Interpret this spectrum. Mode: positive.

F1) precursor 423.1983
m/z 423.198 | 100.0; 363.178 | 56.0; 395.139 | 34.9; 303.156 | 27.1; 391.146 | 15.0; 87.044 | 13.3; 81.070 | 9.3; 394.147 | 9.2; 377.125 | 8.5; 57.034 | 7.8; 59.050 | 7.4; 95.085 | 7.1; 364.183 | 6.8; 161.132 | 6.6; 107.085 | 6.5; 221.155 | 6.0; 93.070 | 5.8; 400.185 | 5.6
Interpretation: Ion C20H32NaO8+, likely [M+Na]+ of C20H32O8; structure open. Observed at 5.1 min.
Assigned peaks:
m/z 57.034 C3H5O+
m/z 59.050 C3H7O+
m/z 81.070 C6H9+
m/z 87.044 C4H7O2+
m/z 93.070 C7H9+
m/z 95.085 C7H11+
m/z 107.085 C8H11+
m/z 161.132 C12H17+
m/z 303.156 C16H24NaO4+
m/z 363.178 C18H28NaO6+
m/z 423.198 precursor

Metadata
Organism or sample type: Homo sapiens
Acquired on: Q Exactive
Study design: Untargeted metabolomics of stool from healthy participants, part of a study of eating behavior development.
Extract: ethanol-water (9:1)
Method: C18 RP-UHPLC, Q Exactive, positive mode
Material: stool
Clinical group: healthy
Study: SEED Group - Eating behavior development in infants
Repository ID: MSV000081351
